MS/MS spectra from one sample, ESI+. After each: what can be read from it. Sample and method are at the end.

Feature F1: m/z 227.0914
peak_list = {95.0487: (4, "C6H7O+"), 140.0463: (44, "C7H8O3+•"), 171.0649: (21, "C8H11O4+ (C3H4O lost)"), 181.0492: (100, "C9H9O4+ (C2H6O lost)")}
ID: Ion formula C11H15O5+; adduct and structure open. Likely class: Organooxygen compounds. Observed at 419 s.

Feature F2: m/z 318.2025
peak_list = {86.0960: (23, "C5H12N+"), 87.0549: (15, "C3H7N2O+"), 114.0909: (15, "C6H12NO+"), 159.1122: (100, "C7H15N2O2+"), 173.1279: (38, "C8H17N2O2+")}
ID: Likely formula C14H27N3O5 ([M+H]+, ion C14H28N3O5+). Observed at 427 s.
Chance of each structure for C14H27N3O5 [M+H]+: Ser-Val-Leu, CC(C)CC(NC(=O)C(NC(=O)C(N)CO)C(C)C)C(=O)O 0.09 | Leu-Ser-Val, CC(C)CC(N)C(=O)NC(CO)C(=O)NC(C(=O)O)C(C)C 0.04 | none of these 0.87

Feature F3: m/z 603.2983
peak_list = {86.0960: (32, "C5H12N+"), 184.0716: (14, "C7H10N3O3+"), 185.0542: (6, "C7H9N2O4+"), 199.1812: 9, 202.0816: (31, "C7H12N3O4+"), 212.0665: (5, "C8H10N3O4+"), 213.0498: (5, "C8H9N2O5+"), 230.0768: (100, "C8H12N3O5+"), 261.1450: (12, "C12H17N6O+"), 284.1234: (13, "C12H18N3O5+"), 308.1240: 9, 325.1518: 5, 326.1349: (10, "C16H22O7+•"), 343.1613: (38, "C16H25NO7+•")}
ID: Likely formula C25H42N6O11 ([M+H]+, ion C25H43N6O11+). Observed at 431 s.

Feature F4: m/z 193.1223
peak_list = {107.0486: (23, "C7H7O+ (C5H10O lost)"), 135.0435: (100, "C8H7O2+ (C4H10 lost)"), 153.8202: 7, 154.8036: 5}
ID: Likely formula C12H16O2 ([M+H]+, ion C12H17O2+). Observed at 438 s.
Chance of each structure for C12H16O2 [M+H]+: Benzyl isovalerate, CC(C)CC(=O)OCc1ccccc1 0.33 | none of these 0.67

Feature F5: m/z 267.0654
peak_list = {157.0645: 6, 165.0696: (5, "C13H9+"), 171.0434: (2, "C11H7O2+ (C5H4O2 lost)"), 183.0794: (2, "C13H11O+ (C3O3 lost)"), 185.0595: (4, "C12H9O2+ (C4H2O2 lost)"), 211.0750: (3, "C14H11O2+ (C2O2 lost)"), 213.0544: (11, "C13H9O3+ (C3H2O lost)"), 239.0699: (29, "C15H11O3+ (CO lost)"), 267.0650: (100, "C16H11O4+ (precursor)")}
ID: Ion formula C16H11O4+; adduct and structure open. Observed at 440 s.

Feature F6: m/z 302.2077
peak_list = {86.0959: (56, "C5H12N+"), 132.1018: (9, "C6H14NO2+"), 143.1174: (100, "C7H15N2O+"), 157.1331: (13, "C8H17N2O+")}
ID: Likely formula C14H27N3O4 ([M+H]+, ion C14H28N3O4+). Observed at 441 s.
Chance of each structure for C14H27N3O4 [M+H]+: Ala-Val-Leu, CC(C)CC(NC(=O)C(NC(=O)C(C)N)C(C)C)C(=O)O 0.09 | Ala-Val-Ile, CCC(C)C(NC(=O)C(NC(=O)C(C)N)C(C)C)C(=O)O 0.06 | none of these 0.85

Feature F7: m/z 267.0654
peak_list = {147.0802: 2, 153.0695: (2, "C12H9+"), 157.0647: 7, 165.0697: (3, "C13H9+"), 171.0442: (2, "C11H7O2+ (C5H4O2 lost)"), 183.0801: (3, "C13H11O+ (C3O3 lost)"), 185.0596: (3, "C12H9O2+ (C4H2O2 lost)"), 211.0752: (4, "C14H11O2+ (C2O2 lost)"), 213.0544: (10, "C13H9O3+ (C3H2O lost)"), 239.0700: (31, "C15H11O3+ (CO lost)"), 267.0651: (100, "C16H11O4+ (precursor)")}
ID: Ion formula C16H11O4+; adduct and structure open. Observed at 450 s.

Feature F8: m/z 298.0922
peak_list = {81.0694: (51, "C6H9+"), 91.0538: (24, "C7H7+"), 93.0693: (17, "C7H9+"), 95.0487: (9, "C6H7O+"), 109.0643: (100, "C7H9O+"), 119.0486: (42, "C8H7O+"), 121.0643: (18, "C8H9O+"), 137.0592: (73, "C8H9O2+"), 147.0430: (5, "C9H7O2+"), 267.0644: 8}
ID: Ion formula C13H16NO7+; adduct and structure open. Likely class: Carboxylic acids and derivatives. Observed at 457 s.

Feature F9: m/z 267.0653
peak_list = {121.0281: (3, "C7H5O2+"), 147.0799: 14, 155.0853: 4, 157.0641: 5, 158.0724: 2, 159.0804: 4, 165.0694: (9, "C13H9+"), 171.0439: (3, "C11H7O2+ (C5H4O2 lost)"), 173.0959: 9, 178.0618: 5, 183.0800: (7, "C13H11O+ (C3O3 lost)"), 185.0590: (3, "C12H9O2+ (C4H2O2 lost)"), 201.0905: 4, 211.0753: (7, "C14H11O2+ (C2O2 lost)"), 213.0543: (8, "C13H9O3+ (C3H2O lost)"), 239.0699: (53, "C15H11O3+ (CO lost)"), 267.0650: (100, "C16H11O4+ (precursor)")}
ID: Best ion formula, uncertain: C16H11O4+. Observed at 457 s.

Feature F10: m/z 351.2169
peak_list = {93.9073: 6, 95.0855: (9, "C7H11+"), 119.0850: (10, "C9H11+"), 121.1008: (6, "C9H13+"), 133.1008: (8, "C10H13+"), 145.1010: (9, "C11H13+"), 147.1163: (7, "C11H15+"), 157.1003: (11, "C12H13+"), 159.1172: (8, "C12H15+"), 171.1162: (6, "C13H15+"), 189.1280: 7, 208.9445: 8, 213.1287: 8, 213.8719: 5, 223.1500: 7, 227.1422: 8, 227.1788: (19, "C17H23+"), 241.1944: (22, "C18H25+"), 251.1795: (32, "C19H23+"), 269.1897: (100, "C19H25O+ (CH6O4 lost)"), 287.2011: 40, 297.1841: (10, "C20H25O2+ (3 H2O lost)"), 315.1952: (11, "C20H27O3+ (2 H2O lost)")}
ID: Likely formula C20H30O5 ([M+H]+, ion C20H31O5+). Observed at 461 s.

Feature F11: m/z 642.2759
peak_list = {85.0279: (6, "C4H5O2+"), 121.0642: (8, "C8H9O+"), 149.0592: (47, "C9H9O2+"), 177.0542: (19, "C10H9O3+"), 181.0855: (90, "C10H13O3+"), 191.0701: (5, "C11H11O3+"), 193.0855: (10, "C11H13O3+"), 209.0804: (100, "C11H13O4+"), 210.0880: 4}
ID: Likely formula C30H40O14 ([M+NH4]+, ion C30H44NO14+). Observed at 462 s.

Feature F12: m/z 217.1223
peak_list = {105.0693: (16, "C8H9+"), 117.0694: (9, "C9H9+"), 119.0850: (5, "C9H11+ (C5H6O2 lost)"), 128.0620: 6, 129.0694: (14, "C10H9+ (C4H8O2 lost)"), 130.0770: (12, "C10H10+•"), 131.0852: (4, "C10H11+ (C4H6O2 lost)"), 141.0700: (5, "C11H9+ (C3H8O2 lost)"), 142.0770: (12, "C11H10+•"), 143.0850: (21, "C11H11+ (C3H6O2 lost)"), 145.1007: (100, "C11H13+ (C3H4O2 lost)"), 155.0856: (4, "C12H11+ (C2H6O2 lost)"), 156.0930: (49, "C12H12+•"), 157.1008: (22, "C12H13+ (C2H4O2 lost)"), 171.1165: (36, "C13H15+ (CH2O2 lost)"), 199.1122: 6}
ID: Ion formula C14H17O2+; adduct and structure open. Observed at 462 s.

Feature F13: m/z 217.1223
peak_list = {105.0694: (12, "C8H9+"), 117.0693: (9, "C9H9+"), 119.0854: (5, "C9H11+ (C5H6O2 lost)"), 128.0618: 6, 129.0695: (14, "C10H9+ (C4H8O2 lost)"), 130.0774: (15, "C10H10+•"), 131.0847: (5, "C10H11+ (C4H6O2 lost)"), 141.0694: (5, "C11H9+ (C3H8O2 lost)"), 142.0773: (13, "C11H10+•"), 143.0851: (25, "C11H11+ (C3H6O2 lost)"), 145.1008: (100, "C11H13+ (C3H4O2 lost)"), 155.0851: (4, "C12H11+ (C2H6O2 lost)"), 156.0930: (50, "C12H12+•"), 157.1008: (22, "C12H13+ (C2H4O2 lost)"), 171.1165: (37, "C13H15+ (CH2O2 lost)")}
ID: Ion formula C14H17O2+; adduct and structure open. Observed at 465 s.

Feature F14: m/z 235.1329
peak_list = {91.0537: (7, "C7H7+"), 93.0694: (5, "C7H9+"), 105.0694: (22, "C8H9+"), 117.0694: (20, "C9H9+"), 119.0850: (16, "C9H11+"), 128.0615: 4, 129.0694: (15, "C10H9+"), 130.0773: (10, "C10H10+•"), 131.0851: (37, "C10H11+"), 133.1007: (4, "C10H13+"), 141.0695: (4, "C11H9+ (C3H10O3 lost)"), 142.0775: (13, "C11H10+•"), 143.0852: (26, "C11H11+ (C3H8O3 lost)"), 145.0644: (6, "C10H9O+ (C4H10O2 lost)"), 145.1008: (100, "C11H13+ (C3H6O3 lost)"), 147.1166: (8, "C11H15+ (C3H4O3 lost)"), 149.0594: (8, "C9H9O2+ (C5H10O lost)"), 156.0931: (27, "C12H12+•"), 157.1009: (37, "C12H13+ (C2H6O3 lost)"), 158.1085: 6, 159.1165: (37, "C12H15+ (C2H4O3 lost)"), 161.1323: (5, "C12H17+ (C2H2O3 lost)"), 163.0751: (6, "C10H11O2+ (C4H8O lost)"), 171.1165: (25, "C13H15+ (CH2O2 + H2O lost)"), 173.1322: (27, "C13H17+ (CH2O3 lost)"), 184.0878: 4, 187.1115: (45, "C13H15O+ (CH4O2 lost)"), 199.1114: (7, "C14H15O+ (2 H2O lost)"), 205.1222: (15, "C13H17O2+ (CH2O lost)")}
ID: Likely formula C14H18O3 ([M+H]+, ion C14H19O3+). Observed at 466 s.
Chance of each structure for C14H18O3 [M+H]+: Pterosin G, Cc1cc2c(c(C)c1CCO)C(=O)C(CO)C2 0.11 | CC1=CC2CC(C)(C)C(O)C2C2=C1COC2=O 0.04 | none of these 0.85

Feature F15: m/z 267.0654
peak_list = {121.0281: (5, "C7H5O2+"), 165.0695: 18, 183.0802: (10, "C13H11O+ (C3O3 lost)"), 193.0644: (5, "C14H9O+ (C2H2O3 lost)"), 211.0751: (15, "C14H11O2+ (C2O2 lost)"), 213.0544: (5, "C13H9O3+ (C3H2O lost)"), 239.0698: (85, "C15H11O3+ (CO lost)"), 267.0647: (100, "C16H11O4+ (precursor)")}
ID: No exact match. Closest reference: 1,5-dihydroxyanthraquinone, O=C1c2cccc(O)c2C(=O)c2cccc(O)c21 ([M+H]+ 241.0495), shifted by +26.0157 (+C2H2). So [M+H]+ of C16H10O4. The link is tentative. Observed at 471 s.

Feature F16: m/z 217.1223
peak_list = {91.0540: (4, "C7H7+"), 105.0694: (12, "C8H9+"), 117.0694: (10, "C9H9+"), 128.0614: 7, 129.0694: (15, "C10H9+ (C4H8O2 lost)"), 130.0772: (14, "C10H10+•"), 131.0853: (5, "C10H11+ (C4H6O2 lost)"), 141.0695: (5, "C11H9+ (C3H8O2 lost)"), 142.0772: (13, "C11H10+•"), 143.0850: (23, "C11H11+ (C3H6O2 lost)"), 145.1008: (100, "C11H13+ (C3H4O2 lost)"), 155.0851: (4, "C12H11+ (C2H6O2 lost)"), 156.0930: (55, "C12H12+•"), 157.1008: (25, "C12H13+ (C2H4O2 lost)"), 171.1165: (40, "C13H15+ (CH2O2 lost)"), 199.1111: (5, "C14H15O+ (H2O lost)")}
ID: Ion formula C14H17O2+; adduct and structure open. Observed at 473 s.

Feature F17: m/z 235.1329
peak_list = {81.0695: (4, "C6H9+"), 91.0538: (9, "C7H7+"), 93.0697: (5, "C7H9+"), 105.0693: (29, "C8H9+"), 117.0695: (20, "C9H9+"), 119.0850: (19, "C9H11+"), 121.0647: (4, "C8H9O+"), 128.0620: 5, 129.0695: (18, "C10H9+"), 130.0771: 8, 131.0851: (37, "C10H11+"), 133.1010: (5, "C10H13+"), 141.0698: (4, "C11H9+ (C3H10O3 lost)"), 142.0773: (14, "C11H10+•"), 143.0851: (25, "C11H11+ (C3H8O3 lost)"), 145.0648: (6, "C10H9O+ (C4H10O2 lost)"), 145.1008: (100, "C11H13+ (C3H6O3 lost)"), 147.1164: (7, "C11H15+ (C3H4O3 lost)"), 149.0593: (6, "C9H9O2+ (C5H10O lost)"), 156.0931: (29, "C12H12+•"), 157.1008: (36, "C12H13+ (C2H6O3 lost)"), 158.1091: 5, 159.1164: (39, "C12H15+ (C2H4O3 lost)"), 163.0751: (7, "C10H11O2+ (C4H8O lost)"), 171.1164: (24, "C13H15+ (CH2O2 + H2O lost)"), 173.1321: (33, "C13H17+ (CH2O3 lost)"), 187.1113: (45, "C13H15O+ (CH4O2 lost)"), 199.1122: 9, 205.1221: (22, "C13H17O2+ (CH2O lost)")}
ID: Likely formula C14H18O3 ([M+H]+, ion C14H19O3+). Observed at 473 s.
Chance of each structure for C14H18O3 [M+H]+: Pterosin G, Cc1cc2c(c(C)c1CCO)C(=O)C(CO)C2 0.11 | CC1=CC2CC(C)(C)C(O)C2C2=C1COC2=O 0.04 | none of these 0.85

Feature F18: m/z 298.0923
peak_list = {81.0694: (45, "C6H9+"), 91.0538: (22, "C7H7+"), 93.0694: (25, "C7H9+"), 95.0486: (12, "C6H7O+"), 109.0643: (100, "C7H9O+"), 119.0486: (43, "C8H7O+"), 137.0592: (85, "C8H9O2+"), 147.0436: (6, "C9H7O2+"), 165.0541: (9, "C9H9O3+")}
ID: Ion formula C13H16NO7+; adduct and structure open. Observed at 479 s.

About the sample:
Organism or sample type: Sorghum bicolor
MS platform: Orbitrap Fusion
Material: root
Strain: accession PI56
Method: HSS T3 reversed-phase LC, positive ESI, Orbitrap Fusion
Title: Sorghum Root Metabolomics
